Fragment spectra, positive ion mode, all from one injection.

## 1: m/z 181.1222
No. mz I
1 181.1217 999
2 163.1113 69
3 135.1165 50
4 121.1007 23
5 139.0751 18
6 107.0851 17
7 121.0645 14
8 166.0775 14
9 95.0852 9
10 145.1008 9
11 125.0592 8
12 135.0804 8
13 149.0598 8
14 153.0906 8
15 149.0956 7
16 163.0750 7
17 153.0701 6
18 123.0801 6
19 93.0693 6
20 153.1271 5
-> Tentative: Dihydroactinidiolide (C11H16O2, [M+H]+), CC1(C)CCCC2(C)OC(=O)C=C12, or a close isomer. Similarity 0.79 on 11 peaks. Retention 6.9 min.
Peak formulas, by exact mass: m/z 93.0693 C7H9+; m/z 95.0852 C7H11+; m/z 107.0851 C8H11+; m/z 121.1007 C9H13+; m/z 123.0801 C8H11O+; m/z 125.0592 C7H9O2+; m/z 135.1165 C10H15+; m/z 139.0751 C8H11O2+; m/z 145.1008 C11H13+; m/z 153.1271 C10H17O+; m/z 163.1113 C11H15O+; m/z 181.1217 C11H17O2+ precursor

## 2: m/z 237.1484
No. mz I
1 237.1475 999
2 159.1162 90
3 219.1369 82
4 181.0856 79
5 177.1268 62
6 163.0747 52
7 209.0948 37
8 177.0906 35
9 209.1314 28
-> Ion formula C14H21O3+; adduct and structure open. (p = 1.00). Retention 5.8 min.
Peak formulas, by exact mass: m/z 159.1162 C12H15+; m/z 163.0747 C10H11O2+; m/z 177.0906 C11H13O2+; m/z 177.1268 C12H17O+; m/z 181.0856 C10H13O3+; m/z 219.1369 C14H19O2+; m/z 237.1475 C14H21O3+ precursor

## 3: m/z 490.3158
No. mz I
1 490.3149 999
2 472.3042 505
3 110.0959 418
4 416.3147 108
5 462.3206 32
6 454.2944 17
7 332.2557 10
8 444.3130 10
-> Ion formula C28H44NO6+; adduct and structure open. (p = 1.00). Retention 6.1 min.
Structure candidates for C28H43NO6 [M+H]+, most likely first: Borrelidin, CC1CC(C)CC(C)C(O)C(C#N)=CC=CCC(C2CCCC2C(=O)O)OC(=O)CC(O)C(C)C1: 0.14; not listed: 0.86
Peak formulas, by exact mass: m/z 110.0959 C7H12N+; m/z 416.3147 C26H42NO3+; m/z 462.3206 C27H44NO5+; m/z 472.3042 C28H42NO5+; m/z 490.3149 C28H44NO6+ precursor

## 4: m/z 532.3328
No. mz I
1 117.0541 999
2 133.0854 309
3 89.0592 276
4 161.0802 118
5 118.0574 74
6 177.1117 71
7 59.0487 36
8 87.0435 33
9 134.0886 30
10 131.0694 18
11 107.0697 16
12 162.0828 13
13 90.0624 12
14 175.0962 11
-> Ion C23H50NO12+, likely [M+NH4]+ of C23H46O12; structure open. (p = 0.99). Retention 4.3 min.
Structure candidates for C23H46O12 [M+NH4]+, most likely first: CCOCCOCCOCCOCCOCCOCCOCCOCCOCCOCC(=O)OC: 0.30; CCOC(=O)CCOCCOCCOCCOCCOCCOCCOCCOCCOCCO: 0.08; not listed: 0.62
Peak formulas, by exact mass: m/z 89.0592 C4H9O2+; m/z 117.0541 C5H9O3+; m/z 133.0854 C6H13O3+; m/z 161.0802 C7H13O4+; m/z 177.1117 C8H17O4+

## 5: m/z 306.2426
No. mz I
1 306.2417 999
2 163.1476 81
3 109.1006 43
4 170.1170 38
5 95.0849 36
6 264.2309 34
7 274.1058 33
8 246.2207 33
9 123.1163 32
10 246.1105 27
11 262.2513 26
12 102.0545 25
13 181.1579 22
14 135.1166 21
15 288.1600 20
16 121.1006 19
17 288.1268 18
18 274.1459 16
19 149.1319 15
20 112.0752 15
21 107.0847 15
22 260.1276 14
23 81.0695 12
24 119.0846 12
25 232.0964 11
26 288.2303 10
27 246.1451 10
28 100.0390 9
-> Ion formula C19H32NO2+; adduct and structure open. (p = 0.99). Retention 5.7 min.
Peak formulas, by exact mass: m/z 81.0695 C6H9+; m/z 95.0849 C7H11+; m/z 100.0390 C4H6NO2+; m/z 102.0545 C4H8NO2+; m/z 107.0847 C8H11+; m/z 109.1006 C8H13+; m/z 112.0752 C6H10NO+; m/z 119.0846 C9H11+; m/z 121.1006 C9H13+; m/z 123.1163 C9H15+; m/z 135.1166 C10H15+; m/z 149.1319 C11H17+; m/z 163.1476 C12H19+; m/z 170.1170 C9H16NO2+; m/z 181.1579 C12H21O+; m/z 246.2207 C17H28N+; m/z 262.2513 C18H32N+; m/z 264.2309 C17H30NO+; m/z 288.2303 C19H30NO+; m/z 306.2417 C19H32NO2+ precursor

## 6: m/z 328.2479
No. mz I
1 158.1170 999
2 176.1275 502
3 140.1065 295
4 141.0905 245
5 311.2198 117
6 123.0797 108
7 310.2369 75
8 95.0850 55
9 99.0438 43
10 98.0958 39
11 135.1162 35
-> [M+H]+ of C18H33NO4; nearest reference CC(C)CC1NC(=O)CCCCCCCC(C)OC(=O)CC1O, or a close isomer. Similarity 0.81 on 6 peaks. Retention 6.8 min.
Peak formulas, by exact mass: m/z 123.0797 C8H11O+; m/z 135.1162 C10H15+; m/z 140.1065 C8H14NO+; m/z 158.1170 C8H16NO2+; m/z 176.1275 C8H18NO3+; m/z 310.2369 C18H32NO3+

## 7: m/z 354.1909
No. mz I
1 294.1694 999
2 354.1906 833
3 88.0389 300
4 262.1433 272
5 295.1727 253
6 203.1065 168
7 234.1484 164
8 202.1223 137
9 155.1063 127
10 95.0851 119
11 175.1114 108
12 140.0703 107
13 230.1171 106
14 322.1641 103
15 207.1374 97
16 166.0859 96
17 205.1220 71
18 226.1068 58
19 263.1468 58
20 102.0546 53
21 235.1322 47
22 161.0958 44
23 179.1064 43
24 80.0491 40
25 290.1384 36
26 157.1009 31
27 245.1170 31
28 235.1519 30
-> Ion C18H28NO6+, likely [M+H]+ of C18H27NO6; structure open. (p = 0.95). Retention 4.8 min.
Structure candidates for C18H27NO6 [M+H]+, most likely first: COC(=O)CC1C(C(C)=CC=CC(C)C(=O)OC)CNC1C(=O)OC (in silico): 0.14; not listed: 0.86
Peak formulas, by exact mass: m/z 80.0491 C5H6N+; m/z 88.0389 C3H6NO2+; m/z 95.0851 C7H11+; m/z 102.0546 C4H8NO2+; m/z 140.0703 C7H10NO2+; m/z 155.1063 C9H15O2+; m/z 161.0958 C11H13O+; m/z 166.0859 C9H12NO2+; m/z 175.1114 C12H15O+; m/z 179.1064 C11H15O2+; m/z 202.1223 C13H16NO+; m/z 203.1065 C13H15O2+; m/z 205.1220 C13H17O2+; m/z 207.1374 C13H19O2+; m/z 226.1068 C11H16NO4+; m/z 234.1484 C14H20NO2+; m/z 235.1322 C14H19O3+; m/z 262.1433 C15H20NO3+; m/z 294.1694 C16H24NO4+; m/z 322.1641 C17H24NO5+; m/z 354.1906 C18H28NO6+ precursor

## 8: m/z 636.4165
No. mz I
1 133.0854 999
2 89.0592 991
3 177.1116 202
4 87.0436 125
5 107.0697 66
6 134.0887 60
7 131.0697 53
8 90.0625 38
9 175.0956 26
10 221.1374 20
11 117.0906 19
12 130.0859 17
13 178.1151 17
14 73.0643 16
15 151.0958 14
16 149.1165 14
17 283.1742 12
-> Ion C28H62NO14+, likely [M+NH4]+ of C28H58O14; structure open. (p = 0.94). Retention 4.2 min.
Structure candidates for C28H58O14 [M+NH4]+, most likely first: CCOCCOCCOCCOCCOCCOCCOCCOCCOCCOCCOCCOCCOCCO: 0.19; OCCOCCOCCOCCOCCOCCOCCCCOCCOCCOCCOCCOCCOCCO (in silico): 0.13; not listed: 0.68
Peak formulas, by exact mass: m/z 87.0436 C4H7O2+; m/z 89.0592 C4H9O2+; m/z 107.0697 C4H11O3+; m/z 131.0697 C6H11O3+; m/z 133.0854 C6H13O3+; m/z 177.1116 C8H17O4+

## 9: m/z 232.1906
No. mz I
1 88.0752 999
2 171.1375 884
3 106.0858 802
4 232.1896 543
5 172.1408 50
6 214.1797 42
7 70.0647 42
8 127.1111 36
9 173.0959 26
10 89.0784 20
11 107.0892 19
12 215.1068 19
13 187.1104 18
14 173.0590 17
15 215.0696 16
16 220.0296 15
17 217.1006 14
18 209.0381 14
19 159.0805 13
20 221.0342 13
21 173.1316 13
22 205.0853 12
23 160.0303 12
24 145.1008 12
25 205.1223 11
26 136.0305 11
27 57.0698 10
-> Level 3: related to the [M+H]+ ion of Lauryl diethanolamide, CCCCCCCCCCCC(=O)N(CCO)CCO, with -C4H8 (-56.0626 Da). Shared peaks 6, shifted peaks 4. Formula C12H25NO3, [M+H]+. Likely change: C4H8 fewer (shorter chain). The formula is firmer than the structure. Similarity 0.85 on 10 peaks. Retention 5.7 min.
Peak formulas, by exact mass: m/z 57.0698 C4H9+; m/z 70.0647 C4H8N+; m/z 88.0752 C4H10NO+; m/z 106.0858 C4H12NO2+; m/z 127.1111 C8H15O+; m/z 171.1375 C10H19O2+; m/z 214.1797 C12H24NO2+; m/z 232.1896 C12H26NO3+ precursor

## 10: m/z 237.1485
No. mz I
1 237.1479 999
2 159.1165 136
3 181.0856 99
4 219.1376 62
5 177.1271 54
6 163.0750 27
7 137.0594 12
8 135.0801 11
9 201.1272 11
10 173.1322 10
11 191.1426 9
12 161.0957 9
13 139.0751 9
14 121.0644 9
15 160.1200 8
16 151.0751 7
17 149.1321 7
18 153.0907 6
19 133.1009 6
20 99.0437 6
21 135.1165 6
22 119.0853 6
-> Ion formula C14H21O3+; adduct and structure open. (p = 1.00). Retention 5.4 min.
Peak formulas, by exact mass: m/z 99.0437 C5H7O2+; m/z 119.0853 C9H11+; m/z 121.0644 C8H9O+; m/z 133.1009 C10H13+; m/z 135.0801 C9H11O+; m/z 135.1165 C10H15+; m/z 137.0594 C8H9O2+; m/z 139.0751 C8H11O2+; m/z 149.1321 C11H17+; m/z 151.0751 C9H11O2+; m/z 153.0907 C9H13O2+; m/z 159.1165 C12H15+; m/z 161.0957 C11H13O+; m/z 163.0750 C10H11O2+; m/z 173.1322 C13H17+; m/z 177.1271 C12H17O+; m/z 181.0856 C10H13O3+; m/z 191.1426 C13H19O+; m/z 201.1272 C14H17O+; m/z 219.1376 C14H19O2+; m/z 237.1479 C14H21O3+ precursor

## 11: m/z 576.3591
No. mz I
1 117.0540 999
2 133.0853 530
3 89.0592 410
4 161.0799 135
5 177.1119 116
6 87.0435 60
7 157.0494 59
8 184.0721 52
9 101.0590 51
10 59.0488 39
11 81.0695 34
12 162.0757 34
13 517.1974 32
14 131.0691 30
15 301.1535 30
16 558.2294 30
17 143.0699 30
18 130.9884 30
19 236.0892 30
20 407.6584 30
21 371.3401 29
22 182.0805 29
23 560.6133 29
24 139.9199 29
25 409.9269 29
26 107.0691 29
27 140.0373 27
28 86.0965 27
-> Ion C25H54NO13+, likely [M+NH4]+ of C25H50O13; structure open. Class: Carboxylic acids and derivatives. (p = 0.97). Retention 4.5 min.
Structure candidates for C25H50O13 [M+NH4]+, most likely first: CCOCCOCCOCCOCCOCCOCCOCCOCCOCCOCCOCC(=O)OC: 0.29; CCOC(=O)CCOCCOCCOCCOCCOCCOCCOCCOCCOCCOCCO: 0.06; not listed: 0.65
Peak formulas, by exact mass: m/z 87.0435 C4H7O2+; m/z 89.0592 C4H9O2+; m/z 101.0590 C5H9O2+; m/z 117.0540 C5H9O3+; m/z 133.0853 C6H13O3+; m/z 157.0494 C7H9O4+; m/z 161.0799 C7H13O4+; m/z 177.1119 C8H17O4+

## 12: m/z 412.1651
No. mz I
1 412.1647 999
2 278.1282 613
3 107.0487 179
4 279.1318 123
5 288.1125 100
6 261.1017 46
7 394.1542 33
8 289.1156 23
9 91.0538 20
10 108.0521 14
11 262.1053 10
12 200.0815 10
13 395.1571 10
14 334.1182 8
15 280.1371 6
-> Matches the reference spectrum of Coelenteramide. Formula C25H21N3O3, ion [M+H]+, structure O=C(Cc1ccc(O)cc1)Nc1ncc(-c2ccc(O)cc2)nc1Cc1ccccc1. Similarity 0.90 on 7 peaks. Retention 6.8 min.
Peak formulas, by exact mass: m/z 91.0538 C7H7+ benzyl/tropylium; m/z 107.0487 C7H7O+ hydroxybenzyl; m/z 200.0815 C11H10N3O+; m/z 261.1017 C17H13N2O+ (*c1ncc(-c2ccc(O)cc2)nc1Cc1ccccc1); m/z 278.1282 C17H16N3O+ (*Nc1ncc(-c2ccc(O)cc2)nc1Cc1ccccc1); m/z 288.1125 C18H14N3O+; m/z 334.1182 C19H16N3O3+ (*Cc1nc(-c2ccc(O)cc2)cnc1NC(=O)Cc1ccc(O)cc1); m/z 394.1542 C25H20N3O2+; m/z 412.1647 C25H22N3O3+ precursor

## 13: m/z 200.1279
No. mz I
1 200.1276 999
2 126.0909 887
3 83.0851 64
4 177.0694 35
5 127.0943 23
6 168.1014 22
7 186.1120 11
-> Ion C10H18NO3+, likely [M+H]+ of C10H17NO3; structure open. (p = 0.96). Retention 4.8 min.
Peak formulas, by exact mass: m/z 83.0851 C6H11+; m/z 126.0909 C7H12NO+; m/z 200.1276 C10H18NO3+ precursor

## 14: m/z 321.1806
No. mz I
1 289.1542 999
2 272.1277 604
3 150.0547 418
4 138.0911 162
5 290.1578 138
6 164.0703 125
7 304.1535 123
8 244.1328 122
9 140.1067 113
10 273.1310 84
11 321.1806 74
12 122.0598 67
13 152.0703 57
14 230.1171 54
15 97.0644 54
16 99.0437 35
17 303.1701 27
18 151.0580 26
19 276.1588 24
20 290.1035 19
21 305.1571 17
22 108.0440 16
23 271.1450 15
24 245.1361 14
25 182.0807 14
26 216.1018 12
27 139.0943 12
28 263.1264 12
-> Ion C17H25N2O4+, likely [M+H]+ of C17H24N2O4; structure open. (p = 0.86). Retention 5.9 min.
Peak formulas, by exact mass: m/z 97.0644 C6H9O+; m/z 122.0598 C7H8NO+; m/z 138.0911 C8H12NO+; m/z 140.1067 C8H14NO+; m/z 150.0547 C8H8NO2+; m/z 152.0703 C8H10NO2+; m/z 164.0703 C9H10NO2+; m/z 230.1171 C14H16NO2+; m/z 244.1328 C15H18NO2+; m/z 272.1277 C16H18NO3+; m/z 289.1542 C16H21N2O3+; m/z 304.1535 C17H22NO4+; m/z 321.1806 C17H25N2O4+ precursor

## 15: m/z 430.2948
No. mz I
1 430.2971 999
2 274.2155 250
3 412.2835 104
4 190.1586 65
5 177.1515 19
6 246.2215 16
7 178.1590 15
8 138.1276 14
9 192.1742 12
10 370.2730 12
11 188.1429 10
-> Unassigned. Retention 5.2 min.

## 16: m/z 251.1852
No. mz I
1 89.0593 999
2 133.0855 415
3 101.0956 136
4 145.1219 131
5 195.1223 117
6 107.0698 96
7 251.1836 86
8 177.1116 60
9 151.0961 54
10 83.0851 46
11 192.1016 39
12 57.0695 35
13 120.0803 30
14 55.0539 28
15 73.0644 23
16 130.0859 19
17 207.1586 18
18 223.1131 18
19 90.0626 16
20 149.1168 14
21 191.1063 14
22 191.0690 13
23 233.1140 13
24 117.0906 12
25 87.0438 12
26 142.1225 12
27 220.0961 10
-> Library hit: Tetraethyleneglycol monobutyl ether; C12H26O5; [M+H]+; CCCCOCCOCCOCCOCCO. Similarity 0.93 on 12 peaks. Retention 5.1 min.
Peak formulas, by exact mass: m/z 55.0539 C4H7+; m/z 57.0695 C4H9+ (*CCCC); m/z 73.0644 C4H9O+ (*OCCCC); m/z 83.0851 C6H11+; m/z 87.0438 C4H7O2+; m/z 89.0593 C4H9O2+ (*CCOCCO); m/z 101.0956 C6H13O+ (*CCOCCCC); m/z 107.0698 C4H11O3+ (*OCCOCCO); m/z 117.0906 C6H13O2+ (*OCCOCCCC); m/z 133.0855 C6H13O3+ (*CCOCCOCCO); m/z 145.1219 C8H17O2+ (*CCOCCOCCCC); m/z 151.0961 C6H15O4+ (*OCCOCCOCCO); m/z 177.1116 C8H17O4+ (*CCOCCOCCOCCO); m/z 195.1223 C8H19O5+ (*OCCOCCOCCOCCO); m/z 207.1586 C10H23O4+; m/z 251.1836 C12H27O5+ precursor

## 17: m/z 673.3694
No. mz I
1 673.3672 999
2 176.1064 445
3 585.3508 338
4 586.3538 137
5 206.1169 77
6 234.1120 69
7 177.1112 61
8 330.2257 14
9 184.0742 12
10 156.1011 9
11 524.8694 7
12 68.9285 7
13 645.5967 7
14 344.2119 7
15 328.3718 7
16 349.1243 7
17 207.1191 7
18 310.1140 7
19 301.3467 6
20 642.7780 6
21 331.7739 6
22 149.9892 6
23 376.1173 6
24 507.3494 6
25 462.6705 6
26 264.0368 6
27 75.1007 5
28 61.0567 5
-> Unassigned. Retention 6.0 min.

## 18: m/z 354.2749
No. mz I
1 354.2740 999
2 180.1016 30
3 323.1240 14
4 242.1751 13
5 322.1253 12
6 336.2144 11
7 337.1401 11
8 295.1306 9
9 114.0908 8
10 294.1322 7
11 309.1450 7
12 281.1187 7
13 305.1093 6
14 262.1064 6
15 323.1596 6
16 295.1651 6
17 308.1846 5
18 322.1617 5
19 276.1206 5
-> Not annotated. Retention 4.4 min.

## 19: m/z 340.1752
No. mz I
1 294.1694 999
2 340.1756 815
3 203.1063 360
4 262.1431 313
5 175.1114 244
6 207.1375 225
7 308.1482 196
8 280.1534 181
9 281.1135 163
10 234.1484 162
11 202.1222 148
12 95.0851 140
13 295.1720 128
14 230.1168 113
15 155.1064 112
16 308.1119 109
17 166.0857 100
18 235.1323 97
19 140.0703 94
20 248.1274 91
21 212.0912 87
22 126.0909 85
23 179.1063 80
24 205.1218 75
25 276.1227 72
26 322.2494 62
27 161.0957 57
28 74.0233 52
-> Ion C17H26NO6+, likely [M+H]+ of C17H25NO6; structure open. Class: Carboxylic acids and derivatives. (p = 0.98). Retention 4.5 min.
Peak formulas, by exact mass: m/z 74.0233 C2H4NO2+; m/z 95.0851 C7H11+; m/z 126.0909 C7H12NO+; m/z 140.0703 C7H10NO2+; m/z 155.1064 C9H15O2+; m/z 161.0957 C11H13O+; m/z 166.0857 C9H12NO2+; m/z 175.1114 C12H15O+; m/z 179.1063 C11H15O2+; m/z 202.1222 C13H16NO+; m/z 203.1063 C13H15O2+; m/z 205.1218 C13H17O2+; m/z 207.1375 C13H19O2+; m/z 212.0912 C10H14NO4+; m/z 230.1168 C14H16NO2+; m/z 234.1484 C14H20NO2+; m/z 235.1323 C14H19O3+; m/z 248.1274 C14H18NO3+; m/z 262.1431 C15H20NO3+; m/z 276.1227 C15H18NO4+; m/z 280.1534 C15H22NO4+; m/z 294.1694 C16H24NO4+; m/z 308.1482 C16H22NO5+; m/z 340.1756 C17H26NO6+ precursor

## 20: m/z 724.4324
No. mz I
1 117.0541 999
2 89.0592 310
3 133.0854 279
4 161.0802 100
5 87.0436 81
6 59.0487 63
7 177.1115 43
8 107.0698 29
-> Ion C31H66NO17+, likely [M+NH4]+ of C31H62O17; structure open. (p = 0.96). Retention 5.0 min.
Structure candidates for C31H62O17 [M+NH4]+, most likely first: COC(=O)COCCOCCOCCOCCOCCOCCOCCOCCOCCOCCOCCOCCOCCOCCO: 0.44; O=C(O)CCOCCOCCOCCOCCOCCOCCOCCOCCOCCOCCOCCOCCOCCOCCO: 0.09; not listed: 0.47
Peak formulas, by exact mass: m/z 59.0487 C3H7O+; m/z 87.0436 C4H7O2+; m/z 89.0592 C4H9O2+; m/z 117.0541 C5H9O3+; m/z 133.0854 C6H13O3+; m/z 161.0802 C7H13O4+; m/z 177.1115 C8H17O4+

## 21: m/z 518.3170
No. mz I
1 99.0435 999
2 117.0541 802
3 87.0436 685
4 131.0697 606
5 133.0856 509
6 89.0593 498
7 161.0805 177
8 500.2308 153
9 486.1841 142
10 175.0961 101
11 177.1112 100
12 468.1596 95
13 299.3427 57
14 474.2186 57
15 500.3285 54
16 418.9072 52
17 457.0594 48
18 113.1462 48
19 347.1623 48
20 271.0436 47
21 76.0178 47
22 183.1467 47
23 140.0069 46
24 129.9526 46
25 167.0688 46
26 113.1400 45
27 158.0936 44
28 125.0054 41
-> Ion C22H48NO12+, likely [M+NH4]+ of C22H44O12; structure open. Class: Carboxylic acids and derivatives. (p = 0.97). Retention 4.6 min.
Structure candidates for C22H44O12 [M+NH4]+, most likely first: COC(=O)CCOCCOCCOCCOCCOCCOCCOCCOCCOCCO: 0.47; COCCOCCOCCOCCOCCOCCOCCOCCOCCOCCC(=O)O: 0.04; not listed: 0.49
Peak formulas, by exact mass: m/z 87.0436 C4H7O2+; m/z 89.0593 C4H9O2+; m/z 99.0435 C5H7O2+; m/z 117.0541 C5H9O3+; m/z 131.0697 C6H11O3+; m/z 133.0856 C6H13O3+; m/z 161.0805 C7H13O4+; m/z 167.0688 C9H11O3+; m/z 175.0961 C8H15O4+; m/z 177.1112 C8H17O4+

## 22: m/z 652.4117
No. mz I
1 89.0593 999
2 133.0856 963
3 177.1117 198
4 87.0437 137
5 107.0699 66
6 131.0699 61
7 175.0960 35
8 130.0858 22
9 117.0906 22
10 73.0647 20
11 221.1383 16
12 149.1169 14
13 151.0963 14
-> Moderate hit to HO-PEG14-OH, OCCOCCOCCOCCOCCOCCOCCOCCOCCOCCOCCOCCOCCOCCO; C28H58O15 as [M+NH4]+. The formula is firmer than the structure. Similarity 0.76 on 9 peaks. Retention 4.3 min.
Peak formulas, by exact mass: m/z 73.0647 C4H9O+; m/z 87.0437 C4H7O2+; m/z 89.0593 C4H9O2+; m/z 117.0906 C6H13O2+; m/z 131.0699 C6H11O3+; m/z 133.0856 C6H13O3+; m/z 175.0960 C8H15O4+; m/z 177.1117 C8H17O4+; m/z 221.1383 C10H21O5+

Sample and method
Source given for the study: environmental samples
MS platform: LTQ Orbitrap Elite
Preparation in this study: Water extracted by PPL solid-phase extraction; aerosol collected on quartz fiber filters and extracted; LC-MS/MS in positive mode on LTQ Orbitrap Elite.
Site: Border Field
Latitude and longitude as deposited: 32.54 N, 117.13 W
Material: seawater or river water
Extract: PPL solid-phase extraction
Setting: surf zone
Method: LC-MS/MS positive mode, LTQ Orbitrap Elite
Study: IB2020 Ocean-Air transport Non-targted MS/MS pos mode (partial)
